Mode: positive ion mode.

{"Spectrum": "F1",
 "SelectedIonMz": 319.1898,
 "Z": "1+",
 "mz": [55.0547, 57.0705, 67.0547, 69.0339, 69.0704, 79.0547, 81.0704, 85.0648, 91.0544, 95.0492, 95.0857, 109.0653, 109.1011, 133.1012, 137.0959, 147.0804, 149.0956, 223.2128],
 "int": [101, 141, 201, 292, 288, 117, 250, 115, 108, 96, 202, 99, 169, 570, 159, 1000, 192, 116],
 "ion": ["C4H7+", "C4H9+", "C5H7+", "C4H5O+", "C5H9+", "C6H7+", "C6H9+", "C5H9O+", "C7H7+", "C6H7O+", "C7H11+", "C7H9O+", "C8H13+", "C10H13+", "C9H13O+", "C10H11O+", "C10H13O+", ""]}
Assignment: Ion formula C19H27O4+; adduct and structure open. Retention 5.8 min.

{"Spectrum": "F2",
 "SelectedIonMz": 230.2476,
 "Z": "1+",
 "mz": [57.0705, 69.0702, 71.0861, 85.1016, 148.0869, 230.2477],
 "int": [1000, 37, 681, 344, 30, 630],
 "ion": ["C4H9+", "", "C5H11+", "C6H13+", "", "precursor"]}
Assignment: Ion formula C14H32NO+; adduct and structure open. Retention 5.9 min.

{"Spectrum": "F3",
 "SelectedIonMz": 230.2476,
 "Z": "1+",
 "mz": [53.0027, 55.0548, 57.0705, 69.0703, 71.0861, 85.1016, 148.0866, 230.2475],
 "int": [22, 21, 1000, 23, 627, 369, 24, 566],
 "ion": ["", "", "C4H9+", "", "C5H11+", "C6H13+", "", "precursor"]}
Assignment: Ion formula C14H32NO+; adduct and structure open. Retention 5.8 min.

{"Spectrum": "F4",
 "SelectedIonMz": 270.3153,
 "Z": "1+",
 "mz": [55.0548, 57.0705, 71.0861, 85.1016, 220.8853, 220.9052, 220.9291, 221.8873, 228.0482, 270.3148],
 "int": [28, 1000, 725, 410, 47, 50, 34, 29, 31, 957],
 "ion": ["", "C4H9+", "C5H11+", "C6H13+", "", "", "", "", "", "precursor"]}
Assignment: Ion formula C18H40N+; adduct and structure open. Likely class: Organonitrogen compounds. Retention 5.5 min.

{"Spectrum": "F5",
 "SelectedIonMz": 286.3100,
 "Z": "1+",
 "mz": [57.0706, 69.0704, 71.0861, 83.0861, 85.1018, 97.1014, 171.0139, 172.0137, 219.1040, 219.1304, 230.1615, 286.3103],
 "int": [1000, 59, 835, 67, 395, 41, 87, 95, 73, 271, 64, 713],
 "ion": ["C4H9+", "C5H9+", "C5H11+", "C6H11+", "C6H13+", "C7H13+", "", "", "", "", "", "precursor"]}
Assignment: Ion formula C18H40NO+; adduct and structure open. Retention 6.0 min.

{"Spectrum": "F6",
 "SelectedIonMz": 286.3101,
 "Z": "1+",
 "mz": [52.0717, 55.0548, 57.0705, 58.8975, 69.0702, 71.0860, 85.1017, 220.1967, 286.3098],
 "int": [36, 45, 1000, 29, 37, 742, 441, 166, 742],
 "ion": ["", "C4H7+", "C4H9+", "", "", "C5H11+", "C6H13+", "", "precursor"]}
Assignment: Ion formula C18H40NO+; adduct and structure open. Retention 5.9 min.

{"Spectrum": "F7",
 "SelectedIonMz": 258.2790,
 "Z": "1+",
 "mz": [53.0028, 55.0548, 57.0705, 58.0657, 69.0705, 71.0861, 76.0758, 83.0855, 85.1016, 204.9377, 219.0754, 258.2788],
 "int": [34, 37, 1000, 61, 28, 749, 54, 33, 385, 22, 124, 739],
 "ion": ["", "", "C4H9+", "C3H8N+", "", "C5H11+", "C3H10NO+", "", "C6H13+", "", "", "precursor"]}
Assignment: Ion formula C16H36NO+; adduct and structure open. Retention 5.6 min.

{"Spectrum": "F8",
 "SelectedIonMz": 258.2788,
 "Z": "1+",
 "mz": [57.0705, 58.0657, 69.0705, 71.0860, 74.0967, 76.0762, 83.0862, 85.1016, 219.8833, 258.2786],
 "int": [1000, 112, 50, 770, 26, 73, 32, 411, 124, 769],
 "ion": ["C4H9+", "C3H8N+", "C5H9+", "C5H11+", "", "C3H10NO+", "", "C6H13+", "", "precursor"]}
Assignment: Likely formula C16H35NO ([M+H]+, ion C16H36NO+). Retention 5.9 min.

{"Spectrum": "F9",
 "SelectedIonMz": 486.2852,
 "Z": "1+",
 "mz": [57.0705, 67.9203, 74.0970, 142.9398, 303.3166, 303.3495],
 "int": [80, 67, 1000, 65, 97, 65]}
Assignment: Not annotated. Retention 5.5 min.

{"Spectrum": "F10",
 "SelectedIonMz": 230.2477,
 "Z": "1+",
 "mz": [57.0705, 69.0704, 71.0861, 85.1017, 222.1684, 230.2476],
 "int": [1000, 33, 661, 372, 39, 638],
 "ion": ["C4H9+", "", "C5H11+", "C6H13+", "", "precursor"]}
Assignment: Ion formula C14H32NO+; adduct and structure open. Retention 5.6 min.

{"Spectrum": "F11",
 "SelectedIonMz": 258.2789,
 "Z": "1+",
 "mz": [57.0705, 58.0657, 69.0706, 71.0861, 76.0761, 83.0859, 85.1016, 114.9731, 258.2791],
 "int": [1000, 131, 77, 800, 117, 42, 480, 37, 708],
 "ion": ["C4H9+", "C3H8N+", "C5H9+", "C5H11+", "C3H10NO+", "C6H11+", "C6H13+", "", "precursor"]}
Assignment: Likely formula C16H35NO ([M+H]+, ion C16H36NO+). Retention 6.0 min.

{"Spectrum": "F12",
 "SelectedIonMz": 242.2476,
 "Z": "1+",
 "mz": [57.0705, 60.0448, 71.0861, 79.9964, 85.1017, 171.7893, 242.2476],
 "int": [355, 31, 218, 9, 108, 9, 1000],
 "ion": ["C4H9+", "C2H6NO+", "C5H11+", "", "C6H13+", "", "precursor"]}
Assignment: Ion formula C15H32NO+; adduct and structure open. Retention 5.9 min.

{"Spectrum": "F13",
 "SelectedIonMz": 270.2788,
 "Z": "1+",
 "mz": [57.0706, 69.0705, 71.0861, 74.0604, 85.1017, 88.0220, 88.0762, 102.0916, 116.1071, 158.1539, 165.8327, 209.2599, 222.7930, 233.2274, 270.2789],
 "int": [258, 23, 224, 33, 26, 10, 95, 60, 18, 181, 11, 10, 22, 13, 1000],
 "ion": ["C4H9+", "C5H9+", "C5H11+", "C3H8NO+", "C6H13+", "", "C4H10NO+", "C5H12NO+", "C6H14NO+", "C9H20NO+", "", "", "", "", "precursor"]}
Assignment: Likely formula C17H35NO ([M+H]+, ion C17H36NO+). Retention 6.0 min.
Chance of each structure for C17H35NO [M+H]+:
- N,N-bis(2-ethylhexyl)formamide, CCCCC(CC)CN(C=O)CC(CC)CCCC, p=28%
- N,N-dioctylformamide, CCCCCCCCN(C=O)CCCCCCCC, p=6%
- N-octylnonanamide, CCCCCCCCNC(=O)CCCCCCCC, p=4%
- none of these, p=62%

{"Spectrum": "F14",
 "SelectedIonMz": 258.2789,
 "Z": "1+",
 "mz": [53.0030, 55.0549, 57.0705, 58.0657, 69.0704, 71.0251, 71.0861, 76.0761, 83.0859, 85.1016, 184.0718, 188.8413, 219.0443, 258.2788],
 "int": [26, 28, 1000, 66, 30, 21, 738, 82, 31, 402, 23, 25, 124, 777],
 "ion": ["", "", "C4H9+", "C3H8N+", "", "", "C5H11+", "C3H10NO+", "", "C6H13+", "", "", "", "precursor"]}
Assignment: Ion formula C16H36NO+; adduct and structure open. Retention 5.7 min.

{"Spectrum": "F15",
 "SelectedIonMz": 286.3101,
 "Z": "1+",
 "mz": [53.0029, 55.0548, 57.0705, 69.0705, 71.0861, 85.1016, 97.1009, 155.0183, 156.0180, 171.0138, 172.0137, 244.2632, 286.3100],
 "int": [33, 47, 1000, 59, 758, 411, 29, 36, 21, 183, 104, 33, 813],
 "ion": ["", "C4H7+", "C4H9+", "C5H9+", "C5H11+", "C6H13+", "", "", "", "", "", "", "precursor"]}
Assignment: Ion formula C18H40NO+; adduct and structure open. Retention 5.6 min.

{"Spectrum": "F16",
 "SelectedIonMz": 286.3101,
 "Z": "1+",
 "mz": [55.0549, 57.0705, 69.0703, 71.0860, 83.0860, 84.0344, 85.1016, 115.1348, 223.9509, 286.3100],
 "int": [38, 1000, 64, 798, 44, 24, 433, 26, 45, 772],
 "ion": ["", "C4H9+", "C5H9+", "C5H11+", "C6H11+", "", "C6H13+", "", "", "precursor"]}
Assignment: Ion formula C18H40NO+; adduct and structure open. Retention 5.7 min.

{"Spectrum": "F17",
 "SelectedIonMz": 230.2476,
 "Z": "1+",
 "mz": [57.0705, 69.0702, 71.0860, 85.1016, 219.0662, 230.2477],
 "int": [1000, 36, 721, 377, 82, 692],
 "ion": ["C4H9+", "", "C5H11+", "C6H13+", "", "precursor"]}
Assignment: Ion formula C14H32NO+; adduct and structure open. Retention 5.7 min.

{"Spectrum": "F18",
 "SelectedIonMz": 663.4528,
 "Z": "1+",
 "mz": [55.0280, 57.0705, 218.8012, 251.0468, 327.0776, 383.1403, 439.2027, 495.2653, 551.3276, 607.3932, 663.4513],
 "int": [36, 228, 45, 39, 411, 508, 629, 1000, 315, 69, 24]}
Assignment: Not annotated. Retention 5.8 min.

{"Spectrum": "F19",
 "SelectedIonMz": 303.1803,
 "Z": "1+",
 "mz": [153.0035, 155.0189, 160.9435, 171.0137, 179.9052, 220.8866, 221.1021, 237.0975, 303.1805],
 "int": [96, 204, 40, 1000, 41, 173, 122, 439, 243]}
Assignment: No confident match or formula. Retention 5.6 min.

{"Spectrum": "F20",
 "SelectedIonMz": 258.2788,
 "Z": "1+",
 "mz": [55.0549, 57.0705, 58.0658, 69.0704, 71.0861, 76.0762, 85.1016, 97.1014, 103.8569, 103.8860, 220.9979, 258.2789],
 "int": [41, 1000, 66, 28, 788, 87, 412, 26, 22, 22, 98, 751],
 "ion": ["C4H7+", "C4H9+", "C3H8N+", "", "C5H11+", "C3H10NO+", "C6H13+", "", "", "", "", "precursor"]}
Assignment: Ion formula C16H36NO+; adduct and structure open. Retention 5.8 min.

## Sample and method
Species: Pseudomonas donghuensis
Mass spectrometer: Q Exactive HF
This injection: strain: SVBP6
Title: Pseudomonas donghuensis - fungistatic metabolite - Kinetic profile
